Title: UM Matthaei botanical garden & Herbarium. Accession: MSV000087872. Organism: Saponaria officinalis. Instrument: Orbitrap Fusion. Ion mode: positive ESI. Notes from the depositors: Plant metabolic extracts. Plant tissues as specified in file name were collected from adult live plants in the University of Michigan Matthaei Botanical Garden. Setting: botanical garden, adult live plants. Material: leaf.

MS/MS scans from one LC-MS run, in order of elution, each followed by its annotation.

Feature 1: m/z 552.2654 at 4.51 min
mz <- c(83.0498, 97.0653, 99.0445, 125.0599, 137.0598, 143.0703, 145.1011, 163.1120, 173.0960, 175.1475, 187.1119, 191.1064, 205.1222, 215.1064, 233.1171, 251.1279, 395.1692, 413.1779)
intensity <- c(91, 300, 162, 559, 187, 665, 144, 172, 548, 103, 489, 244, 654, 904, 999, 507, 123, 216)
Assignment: Ion C24H42NO13+, likely [M+NH4]+ of C24H38O13; structure open.
Assigned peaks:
- 83.0498 C5H7O+
- 97.0653 C6H9O+
- 99.0445 C5H7O2+
- 125.0599 C7H9O2+
- 137.0598 C8H9O2+
- 143.0703 C7H11O3+
- 145.1011 C11H13+
- 163.1120 C11H15O+
- 173.0960 C12H13O+
- 175.1475 C13H19+
- 187.1119 C13H15O+
- 191.1064 C12H15O2+
- 205.1222 C13H17O2+
- 215.1064 C14H15O2+
- 233.1171 C14H17O3+
- 251.1279 C14H19O4+

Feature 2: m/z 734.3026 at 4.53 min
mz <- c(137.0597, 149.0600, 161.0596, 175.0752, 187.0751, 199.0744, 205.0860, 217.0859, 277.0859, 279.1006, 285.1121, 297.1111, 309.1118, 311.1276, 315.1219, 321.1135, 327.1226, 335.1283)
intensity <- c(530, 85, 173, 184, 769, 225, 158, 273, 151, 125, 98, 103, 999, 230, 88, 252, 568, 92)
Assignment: Ion C36H48NO15+, likely [M+NH4]+ of C36H44O15; structure open.
Assigned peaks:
- 137.0597 C8H9O2+
- 149.0600 C9H9O2+
- 161.0596 C10H9O2+
- 175.0752 C11H11O2+
- 187.0751 C12H11O2+
- 199.0744 C13H11O2+
- 205.0860 C12H13O3+
- 217.0859 C13H13O3+
- 277.0859 C18H13O3+
- 285.1121 C17H17O4+
- 309.1118 C19H17O4+
- 311.1276 C19H19O4+
- 315.1219 C18H19O5+
- 327.1226 C19H19O5+
- 335.1283 C21H19O4+

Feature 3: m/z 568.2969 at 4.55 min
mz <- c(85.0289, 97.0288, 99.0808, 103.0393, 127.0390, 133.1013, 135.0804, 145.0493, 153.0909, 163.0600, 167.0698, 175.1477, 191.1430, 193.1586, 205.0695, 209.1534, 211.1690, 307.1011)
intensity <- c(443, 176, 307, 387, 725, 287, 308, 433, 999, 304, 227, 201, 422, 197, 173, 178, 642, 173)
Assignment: Ion C25H46NO13+, likely [M+NH4]+ of C25H42O13; structure open.
Assigned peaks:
- 85.0289 C4H5O2+
- 97.0288 C5H5O2+
- 99.0808 C6H11O+
- 103.0393 C4H7O3+
- 133.1013 C10H13+
- 135.0804 C9H11O+
- 145.0493 C6H9O4+
- 153.0909 C9H13O2+
- 163.0600 C6H11O5+
- 167.0698 C9H11O3+
- 175.1477 C13H19+
- 191.1430 C13H19O+
- 193.1586 C13H21O+
- 209.1534 C13H21O2+
- 211.1690 C13H23O2+

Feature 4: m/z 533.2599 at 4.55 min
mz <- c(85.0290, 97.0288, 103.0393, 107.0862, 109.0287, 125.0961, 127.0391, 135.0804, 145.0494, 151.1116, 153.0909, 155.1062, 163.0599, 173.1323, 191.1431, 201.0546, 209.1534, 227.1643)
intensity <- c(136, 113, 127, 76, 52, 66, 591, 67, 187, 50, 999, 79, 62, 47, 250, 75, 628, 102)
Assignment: Ion C25H41O12+, likely [M+H]+ of C25H40O12; structure open. Likely class: Saccharolipids.
Assigned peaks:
- 85.0290 C4H5O2+
- 97.0288 C5H5O2+
- 103.0393 C4H7O3+
- 107.0862 C8H11+
- 109.0287 C6H5O2+
- 125.0961 C8H13O+
- 135.0804 C9H11O+
- 145.0494 C6H9O4+
- 151.1116 C10H15O+
- 153.0909 C9H13O2+
- 155.1062 C9H15O2+
- 163.0599 C6H11O5+
- 173.1323 C13H17+
- 191.1431 C13H19O+
- 201.0546 C12H9O3+
- 209.1534 C13H21O2+
- 227.1643 C13H23O3+

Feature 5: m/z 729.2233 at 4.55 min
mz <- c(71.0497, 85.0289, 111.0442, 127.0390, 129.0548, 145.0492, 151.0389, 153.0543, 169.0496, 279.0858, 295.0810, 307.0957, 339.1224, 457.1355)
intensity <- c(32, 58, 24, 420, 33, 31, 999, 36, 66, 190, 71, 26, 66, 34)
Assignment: Ion C32H41O19+, likely [M+H]+ of C32H40O19; structure open. Likely class: Tannins.
Assigned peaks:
- 85.0289 C4H5O2+
- 151.0389 C8H7O3+
- 169.0496 C8H9O4+
- 279.0858 C14H15O6+
- 295.0810 C14H15O7+
- 339.1224 C20H19O5+
